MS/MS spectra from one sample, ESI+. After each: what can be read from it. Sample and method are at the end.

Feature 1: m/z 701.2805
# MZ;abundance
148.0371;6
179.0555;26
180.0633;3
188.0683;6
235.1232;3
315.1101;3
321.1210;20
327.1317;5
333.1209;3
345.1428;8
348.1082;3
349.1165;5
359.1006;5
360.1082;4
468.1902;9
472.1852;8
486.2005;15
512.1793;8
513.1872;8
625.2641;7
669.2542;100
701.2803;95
C35H42N4NaO10+; most likely C35H42N4O10 as [M+Na]+. No structure assigned. Likely class: Tetrapyrroles and derivatives. RT = 536 s.
Candidates for C35H42N4O10 [M+Na]+, with the chance of each: Hv-NCC-1, COC(=O)C1C(=O)c2c([nH]c(Cc3[nH]c(C=O)c(C)c3CCO)c2C)C1c1[nH]c(CC2NC(=O)C(C(O)CO)=C2C)c(C)c1CCC(=O)O 0.40 | something else 0.60
Peaks: 148.0371 C6H7NNaO2+ | 179.0555 C6H11O6+ | 188.0683 C9H11NNaO2+ | 345.1428 C16H22N2NaO5+ | 349.1165 C18H18N2NaO4+ | 468.1902 C26H27N3NaO4+ | 472.1852 C25H27N3NaO5+ | 486.2005 C26H29N3NaO5+ | 512.1793 C27H27N3NaO6+ | 669.2542 C34H38N4NaO9+ (CH4O lost) | 701.2803 C35H42N4NaO10+ precursor

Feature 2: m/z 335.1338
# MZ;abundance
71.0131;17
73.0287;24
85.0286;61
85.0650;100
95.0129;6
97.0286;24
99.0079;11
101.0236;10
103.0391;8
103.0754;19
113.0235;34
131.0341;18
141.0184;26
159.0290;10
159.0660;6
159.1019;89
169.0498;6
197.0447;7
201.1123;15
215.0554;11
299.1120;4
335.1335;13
The ion is C14H23O9+. RT = 536 s.
Peaks: 71.0131 C3H3O2+ | 73.0287 C3H5O2+ | 85.0286 C4H5O2+ | 85.0650 C5H9O+ | 95.0129 C5H3O2+ | 97.0286 C5H5O2+ | 99.0079 C4H3O3+ | 101.0236 C4H5O3+ | 103.0391 C4H7O3+ | 103.0754 C5H11O2+ | 113.0235 C5H5O3+ | 131.0341 C5H7O4+ | 141.0184 C6H5O4+ | 159.0290 C6H7O5+ | 159.0660 C7H11O4+ | 159.1019 C8H15O3+ | 169.0498 C8H9O4+ | 201.1123 C10H17O4+ | 215.0554 C9H11O6+ | 299.1120 C14H19O7+ (2 H2O lost) | 335.1335 C14H23O9+ precursor

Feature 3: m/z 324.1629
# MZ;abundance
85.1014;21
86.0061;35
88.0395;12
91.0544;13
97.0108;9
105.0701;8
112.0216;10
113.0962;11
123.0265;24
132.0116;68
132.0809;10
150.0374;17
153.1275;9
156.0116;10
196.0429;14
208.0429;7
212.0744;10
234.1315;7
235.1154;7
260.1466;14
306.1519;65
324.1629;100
C17H26NO3S+; most likely C17H25NO3S as [M+H]+. No structure assigned. RT = 537 s.
Candidates for C17H25NO3S [M+H]+, with the chance of each: CCCCCCC(=O)C=CC=CC=CC1NC(C(=O)O)CS1 (in silico) 0.14 | something else 0.86
Peaks: 85.1014 C6H13+ | 86.0061 C3H4NS+ | 88.0395 C3H6NO2+ | 91.0544 C7H7+ | 97.0108 C5H5S+ | 105.0701 C8H9+ | 112.0216 C5H6NS+ | 113.0962 C7H13O+ | 123.0265 C7H7S+ | 132.0116 C4H6NO2S+ | 132.0809 C9H10N+ | 150.0374 C8H8NS+ | 153.1275 C10H17O+ | 156.0116 C6H6NO2S+ | 196.0429 C9H10NO2S+ | 208.0429 C10H10NO2S+ | 212.0744 C10H14NO2S+ | 234.1315 C14H20NS+ (C3H6O3 lost) | 235.1154 C14H19OS+ (C3H7NO2 lost) | 260.1466 C16H22NS+ (CH2O2 + H2O lost) | 306.1519 C17H24NO2S+ (H2O lost) | 324.1629 C17H26NO3S+ precursor

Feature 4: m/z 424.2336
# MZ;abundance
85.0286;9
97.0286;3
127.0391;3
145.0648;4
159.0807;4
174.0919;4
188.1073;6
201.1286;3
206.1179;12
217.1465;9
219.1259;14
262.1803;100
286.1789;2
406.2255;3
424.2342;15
C22H34NO7+; most likely C22H33NO7 as [M+H]+. No structure assigned. RT = 537 s.
Peaks: 85.0286 C4H5O2+ | 174.0919 C11H12NO+ | 188.1073 C12H14NO+ | 206.1179 C12H16NO2+ | 219.1259 C13H17NO2+• | 262.1803 C16H24NO2+ | 424.2342 C22H34NO7+ precursor

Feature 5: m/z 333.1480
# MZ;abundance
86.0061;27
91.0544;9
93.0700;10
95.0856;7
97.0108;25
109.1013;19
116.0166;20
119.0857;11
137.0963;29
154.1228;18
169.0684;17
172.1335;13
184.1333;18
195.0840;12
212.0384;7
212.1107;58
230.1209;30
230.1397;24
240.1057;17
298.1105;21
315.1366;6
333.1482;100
C14H25N2O5S+; most likely C14H24N2O5S as [M+H]+. No structure assigned. RT = 538 s.
Candidates for C14H24N2O5S [M+H]+, with the chance of each: O=C(O)CCCCCCCC1NC(C(=O)NCC(=O)O)CS1 (in silico) 0.17 | something else 0.83
Peaks: 86.0061 C3H4NS+ | 91.0544 C7H7+ | 93.0700 C7H9+ | 95.0856 C7H11+ | 97.0108 C5H5S+ | 109.1013 C8H13+ | 116.0166 C4H6NOS+ | 119.0857 C9H11+ | 137.0963 C9H13O+ | 154.1228 C9H16NO+ | 169.0684 C9H13OS+ | 172.1335 C9H18NO2+ | 184.1333 C10H18NO2+ | 195.0840 C11H15OS+ | 212.1107 C11H18NOS+ | 230.1209 C11H20NO2S+ | 230.1397 C11H20NO4+ | 240.1057 C12H18NO2S+ (C2H7NO3 lost) | 298.1105 C14H20NO4S+ (H2O + NH3 lost) | 315.1366 C14H23N2O4S+ (H2O lost) | 333.1482 C14H25N2O5S+ precursor

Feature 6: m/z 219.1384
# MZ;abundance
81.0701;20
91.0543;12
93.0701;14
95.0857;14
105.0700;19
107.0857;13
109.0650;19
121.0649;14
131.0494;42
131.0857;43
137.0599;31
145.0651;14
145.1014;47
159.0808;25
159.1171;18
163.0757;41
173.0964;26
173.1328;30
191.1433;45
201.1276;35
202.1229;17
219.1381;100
The ion is C14H19O2+. RT = 539 s.
Peaks: 81.0701 C6H9+ | 91.0543 C7H7+ | 93.0701 C7H9+ | 95.0857 C7H11+ | 105.0700 C8H9+ | 107.0857 C8H11+ | 109.0650 C7H9O+ | 121.0649 C8H9O+ (C6H10O lost) | 131.0494 C9H7O+ (C5H12O lost) | 131.0857 C10H11+ (C4H8O2 lost) | 137.0599 C8H9O2+ (C6H10 lost) | 145.0651 C10H9O+ (C4H10O lost) | 145.1014 C11H13+ (C3H6O2 lost) | 159.0808 C11H11O+ (C3H8O lost) | 159.1171 C12H15+ (C2H4O2 lost) | 163.0757 C10H11O2+ (C4H8 lost) | 173.0964 C12H13O+ (C2H6O lost) | 173.1328 C13H17+ (CH2O2 lost) | 191.1433 C13H19O+ (CO lost) | 201.1276 C14H17O+ (H2O lost) | 219.1381 C14H19O2+ precursor

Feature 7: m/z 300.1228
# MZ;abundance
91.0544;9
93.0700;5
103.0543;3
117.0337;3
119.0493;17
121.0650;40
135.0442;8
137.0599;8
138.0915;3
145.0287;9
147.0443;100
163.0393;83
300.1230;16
The ion is C17H18NO4+. RT = 542 s.
Peaks: 91.0544 C7H7+ | 93.0700 C7H9+ | 119.0493 C8H7O+ | 121.0650 C8H9O+ | 135.0442 C8H7O2+ | 137.0599 C8H9O2+ | 145.0287 C9H5O2+ | 147.0443 C9H7O2+ | 163.0393 C9H7O3+ | 300.1230 C17H18NO4+ precursor

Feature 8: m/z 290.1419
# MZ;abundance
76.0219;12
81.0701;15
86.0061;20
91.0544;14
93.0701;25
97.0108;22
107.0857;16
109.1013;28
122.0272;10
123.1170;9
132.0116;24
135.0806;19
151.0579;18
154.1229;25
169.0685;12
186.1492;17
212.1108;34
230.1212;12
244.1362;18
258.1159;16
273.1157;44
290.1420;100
C13H24NO4S+; most likely C13H23NO4S as [M+H]+. No structure assigned. RT = 542 s.
Candidates for C13H23NO4S [M+H]+, with the chance of each: COC(=O)CCCCCCCC1NC(C(=O)O)CS1 (in silico) 0.19 | something else 0.81
Peaks: 76.0219 C2H6NS+ | 81.0701 C6H9+ | 86.0061 C3H4NS+ | 91.0544 C7H7+ | 93.0701 C7H9+ | 97.0108 C5H5S+ | 107.0857 C8H11+ | 109.1013 C8H13+ | 122.0272 C3H8NO2S+ | 123.1170 C9H15+ | 132.0116 C4H6NO2S+ | 135.0806 C9H11O+ | 151.0579 C9H11S+ | 154.1229 C9H16NO+ | 169.0685 C9H13OS+ | 186.1492 C10H20NO2+ | 212.1108 C11H18NOS+ (C2H6O3 lost) | 230.1212 C11H20NO2S+ (C2H4O2 lost) | 244.1362 C12H22NO2S+ (CH2O2 lost) | 258.1159 C12H20NO3S+ (CH4O lost) | 273.1157 C13H21O4S+ (NH3 lost) | 290.1420 C13H24NO4S+ precursor

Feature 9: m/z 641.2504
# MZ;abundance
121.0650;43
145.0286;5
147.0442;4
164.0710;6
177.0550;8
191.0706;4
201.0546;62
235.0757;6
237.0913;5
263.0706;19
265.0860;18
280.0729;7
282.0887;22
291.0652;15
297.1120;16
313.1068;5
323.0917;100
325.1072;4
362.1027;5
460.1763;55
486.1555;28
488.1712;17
C36H37N2O9+; most likely C36H36N2O9 as [M+H]+. No structure assigned. RT = 546 s.
Peaks: 121.0650 C8H9O+ | 145.0286 C9H5O2+ | 147.0442 C9H7O2+ | 164.0710 C9H10NO2+ | 177.0550 C10H9O3+ | 191.0706 C11H11O3+ | 201.0546 C12H9O3+ | 235.0757 C16H11O2+ | 237.0913 C16H13O2+ | 263.0706 C17H11O3+ | 265.0860 C17H13O3+ | 282.0887 C17H14O4+• | 291.0652 C18H11O4+ | 297.1120 C18H17O4+ | 313.1068 C18H17O5+ | 323.0917 C19H15O5+ | 325.1072 C19H17O5+ | 362.1027 C21H16NO5+ | 460.1763 C27H26NO6+ | 486.1555 C28H24NO7+ | 488.1712 C28H26NO7+

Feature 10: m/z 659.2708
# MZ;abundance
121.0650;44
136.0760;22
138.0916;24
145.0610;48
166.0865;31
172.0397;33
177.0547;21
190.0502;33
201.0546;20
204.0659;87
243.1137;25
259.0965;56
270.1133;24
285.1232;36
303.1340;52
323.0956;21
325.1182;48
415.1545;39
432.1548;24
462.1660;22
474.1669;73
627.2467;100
C35H39N4O9+; most likely C35H38N4O9 as [M+H]+. No structure assigned. RT = 546 s.
Candidates for C35H38N4O9 [M+H]+, with the chance of each: COC(=O)C1C(=O)c2c([nH]c(Cc3[nH]c(C=O)c(C)c3CCO)c2C)C1c1[nH]c(C=C2NC(=O)C(C3CO3)=C2C)c(C)c1CCC(=O)O (in silico) 0.14 | something else 0.86
Peaks: 121.0650 C8H9O+ | 136.0760 C8H10NO+ | 138.0916 C8H12NO+ | 145.0610 C5H9N2O3+ | 166.0865 C9H12NO2+ | 172.0397 C10H6NO2+ | 177.0547 C10H9O3+ | 190.0502 C10H8NO3+ | 201.0546 C12H9O3+ | 204.0659 C11H10NO3+ | 243.1137 C14H15N2O2+ | 259.0965 C15H15O4+ | 270.1133 C16H16NO3+ | 285.1232 C16H17N2O3+ | 303.1340 C16H19N2O4+ | 325.1182 C18H17N2O4+ | 415.1545 C26H23O5+ | 432.1548 C24H22N3O5+ | 462.1660 C25H24N3O6+ | 474.1669 C26H24N3O6+ | 627.2467 C34H35N4O8+ (CH4O lost)

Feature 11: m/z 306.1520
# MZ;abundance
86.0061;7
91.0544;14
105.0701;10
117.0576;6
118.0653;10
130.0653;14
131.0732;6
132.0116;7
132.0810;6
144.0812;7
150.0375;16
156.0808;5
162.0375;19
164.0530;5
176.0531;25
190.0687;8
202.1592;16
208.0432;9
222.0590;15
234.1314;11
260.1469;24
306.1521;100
The ion is C17H24NO2S+. This ion alone may not settle the call. RT = 547 s.
Peaks: 86.0061 C3H4NS+ | 91.0544 C7H7+ | 105.0701 C8H9+ | 117.0576 C8H7N+• | 118.0653 C8H8N+ | 130.0653 C9H8N+ | 131.0732 C9H9N+• | 132.0116 C4H6NO2S+ | 132.0810 C9H10N+ | 144.0812 C10H10N+ | 150.0375 C8H8NS+ | 156.0808 C11H10N+ | 162.0375 C9H8NS+ | 164.0530 C9H10NS+ | 176.0531 C10H10NS+ | 190.0687 C11H12NS+ | 202.1592 C14H20N+ | 208.0432 C10H10NO2S+ (C7H14 lost) | 222.0590 C11H12NO2S+ (C6H12 lost) | 234.1314 C14H20NS+ (C3H4O2 lost) | 260.1469 C16H22NS+ (CH2O2 lost) | 306.1521 C17H24NO2S+ precursor

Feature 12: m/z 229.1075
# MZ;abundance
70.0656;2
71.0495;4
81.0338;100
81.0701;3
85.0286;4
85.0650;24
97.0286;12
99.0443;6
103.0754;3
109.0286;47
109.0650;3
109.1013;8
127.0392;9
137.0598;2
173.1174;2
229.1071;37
The ion is C11H17O5+. RT = 548 s.
Peaks: 81.0338 C5H5O+ | 85.0650 C5H9O+ | 97.0286 C5H5O2+ | 99.0443 C5H7O2+ | 109.0286 C6H5O2+ | 109.1013 C8H13+ | 127.0392 C6H7O3+ | 229.1071 C11H17O5+ precursor

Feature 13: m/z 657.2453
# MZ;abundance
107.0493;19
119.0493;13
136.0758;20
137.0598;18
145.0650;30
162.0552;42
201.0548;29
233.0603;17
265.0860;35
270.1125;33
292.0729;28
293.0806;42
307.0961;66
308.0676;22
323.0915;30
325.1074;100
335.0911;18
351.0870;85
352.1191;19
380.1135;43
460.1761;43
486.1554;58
C36H37N2O10+; most likely C36H36N2O10 as [M+H]+. No structure assigned. RT = 550 s.
Candidates for C36H36N2O10 [M+H]+, with the chance of each: COc1cc(C2Oc3c(OC)cc(C=CC(=O)NCC(O)c4ccc(O)cc4)cc3C2C(=O)NCC(O)c2ccc(O)cc2)ccc1O (in silico) 0.17 | something else 0.83
Peaks: 107.0493 C7H7O+ | 119.0493 C8H7O+ | 136.0758 C8H10NO+ | 137.0598 C8H9O2+ | 145.0650 C10H9O+ | 162.0552 C9H8NO2+ | 201.0548 C12H9O3+ | 233.0603 C16H9O2+ | 265.0860 C17H13O3+ | 270.1125 C16H16NO3+ | 292.0729 C18H12O4+• | 293.0806 C18H13O4+ | 307.0961 C19H15O4+ | 308.0676 C18H12O5+• | 323.0915 C19H15O5+ | 325.1074 C19H17O5+ | 335.0911 C20H15O5+ | 351.0870 C20H15O6+ | 352.1191 C20H18NO5+ | 380.1135 C21H18NO6+ | 460.1761 C27H26NO6+ | 486.1554 C28H24NO7+

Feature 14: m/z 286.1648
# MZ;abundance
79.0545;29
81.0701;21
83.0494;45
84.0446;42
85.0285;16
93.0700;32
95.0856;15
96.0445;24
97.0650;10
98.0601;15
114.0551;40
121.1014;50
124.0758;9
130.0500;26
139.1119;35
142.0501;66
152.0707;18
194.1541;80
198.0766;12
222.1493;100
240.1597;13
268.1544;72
C14H24NO5+; most likely C14H23NO5 as [M+H]+. No structure assigned. Likely class: Carboxylic acids and derivatives. RT = 552 s.
Peaks: 79.0545 C6H7+ | 81.0701 C6H9+ | 83.0494 C5H7O+ | 84.0446 C4H6NO+ | 85.0285 C4H5O2+ | 93.0700 C7H9+ | 95.0856 C7H11+ | 96.0445 C5H6NO+ | 97.0650 C6H9O+ | 98.0601 C5H8NO+ | 114.0551 C5H8NO2+ | 121.1014 C9H13+ | 124.0758 C7H10NO+ | 130.0500 C5H8NO3+ | 139.1119 C9H15O+ | 142.0501 C6H8NO3+ | 152.0707 C8H10NO2+ | 194.1541 C12H20NO+ (C2H4O4 lost) | 198.0766 C9H12NO4+ (C5H12O lost) | 222.1493 C13H20NO2+ (CH2O2 + H2O lost) | 240.1597 C13H22NO3+ (CH2O2 lost) | 268.1544 C14H22NO4+ (H2O lost)

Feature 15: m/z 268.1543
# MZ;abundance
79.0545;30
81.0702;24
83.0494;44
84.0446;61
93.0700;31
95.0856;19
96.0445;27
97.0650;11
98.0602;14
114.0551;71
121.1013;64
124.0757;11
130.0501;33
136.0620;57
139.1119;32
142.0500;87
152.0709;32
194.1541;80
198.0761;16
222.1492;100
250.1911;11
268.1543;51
The ion is C14H22NO4+. RT = 552 s.
Peaks: 79.0545 C6H7+ | 81.0702 C6H9+ | 83.0494 C5H7O+ | 84.0446 C4H6NO+ | 93.0700 C7H9+ | 95.0856 C7H11+ | 96.0445 C5H6NO+ | 97.0650 C6H9O+ | 98.0602 C5H8NO+ | 114.0551 C5H8NO2+ | 121.1013 C9H13+ | 124.0757 C7H10NO+ | 130.0501 C5H8NO3+ | 139.1119 C9H15O+ | 142.0500 C6H8NO3+ | 152.0709 C8H10NO2+ | 194.1541 C12H20NO+ (C2H2O3 lost) | 198.0761 C9H12NO4+ (C5H10 lost) | 222.1492 C13H20NO2+ (CH2O2 lost) | 268.1543 C14H22NO4+ precursor

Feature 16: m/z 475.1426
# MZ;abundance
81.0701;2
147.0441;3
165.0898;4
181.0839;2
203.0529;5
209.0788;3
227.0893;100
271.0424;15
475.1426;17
C18H28NaO13+; most likely C18H28O13 as [M+Na]+. No structure assigned. RT = 553 s.
Peaks: 165.0898 C8H14NaO2+ | 203.0529 C6H12NaO6+ | 227.0893 C9H16NaO5+ | 271.0424 C9H12NaO8+ | 475.1426 C18H28NaO13+ precursor

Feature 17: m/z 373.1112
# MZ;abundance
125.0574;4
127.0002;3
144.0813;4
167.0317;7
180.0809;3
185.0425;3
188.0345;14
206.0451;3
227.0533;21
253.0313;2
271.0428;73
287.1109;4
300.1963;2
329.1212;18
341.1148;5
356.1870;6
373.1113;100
C14H22NaO10+; most likely C14H22O10 as [M+Na]+. No structure assigned. RT = 557 s.
Candidates for C14H22O10 [M+Na]+, with the chance of each: CC(C)CC(=O)OC1OC(COC(=O)CC(=O)O)C(O)C(O)C1O (in silico) 0.14 | CCC(C)C(=O)OC1OC(COC(=O)CC(=O)O)C(O)C(O)C1O (in silico) 0.03 | something else 0.83
Peaks: 125.0574 C5H10NaO2+ | 167.0317 C6H8NaO4+ | 185.0425 C6H10NaO5+ | 227.0533 C8H12NaO6+ | 271.0428 C9H12NaO8+ | 287.1109 C11H20NaO7+ (C3H2O3 lost) | 329.1212 C13H22NaO8+ (CO2 lost) | 373.1113 C14H22NaO10+ precursor

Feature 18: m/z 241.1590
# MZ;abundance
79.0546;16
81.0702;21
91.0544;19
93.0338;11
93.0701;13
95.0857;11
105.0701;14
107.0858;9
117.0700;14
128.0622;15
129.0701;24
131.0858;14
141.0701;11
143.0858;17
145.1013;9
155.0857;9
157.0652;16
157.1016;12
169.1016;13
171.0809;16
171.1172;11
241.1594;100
The ion is C17H21O+. RT = 557 s.
Peaks: 79.0546 C6H7+ | 81.0702 C6H9+ | 91.0544 C7H7+ | 93.0338 C6H5O+ | 93.0701 C7H9+ | 95.0857 C7H11+ | 105.0701 C8H9+ | 107.0858 C8H11+ | 117.0700 C9H9+ | 128.0622 C10H8+• | 129.0701 C10H9+ | 131.0858 C10H11+ | 141.0701 C11H9+ | 143.0858 C11H11+ (C6H10O lost) | 145.1013 C11H13+ (C6H8O lost) | 155.0857 C12H11+ (C5H10O lost) | 157.0652 C11H9O+ (C6H12 lost) | 157.1016 C12H13+ (C5H8O lost) | 169.1016 C13H13+ (C4H8O lost) | 171.0809 C12H11O+ (C5H10 lost) | 171.1172 C13H15+ (C4H6O lost) | 241.1594 C17H21O+ precursor

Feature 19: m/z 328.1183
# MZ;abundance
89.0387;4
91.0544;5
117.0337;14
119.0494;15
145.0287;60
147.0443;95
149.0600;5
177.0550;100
The ion is C18H18NO5+. RT = 558 s.
Peaks: 89.0387 C7H5+ | 91.0544 C7H7+ | 117.0337 C8H5O+ | 119.0494 C8H7O+ | 145.0287 C9H5O2+ | 147.0443 C9H7O2+ | 149.0600 C9H9O2+ | 177.0550 C10H9O3+

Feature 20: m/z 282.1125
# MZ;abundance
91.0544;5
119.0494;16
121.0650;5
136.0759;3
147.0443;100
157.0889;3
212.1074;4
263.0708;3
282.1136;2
The ion is C17H16NO3+. RT = 558 s.
Peaks: 91.0544 C7H7+ | 119.0494 C8H7O+ | 121.0650 C8H9O+ | 147.0443 C9H7O2+ | 212.1074 C14H14NO+ (C3H2O2 lost) | 282.1136 C17H16NO3+ precursor

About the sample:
Sample origin: Solanum lycopersicum
MS platform: Q Exactive
This injection: material: Endocarp; extract: methanol-water (1:1); method: Scherzo column, positive ESI, Q Exactive
Study: Tomato Endophyte Positive Mode
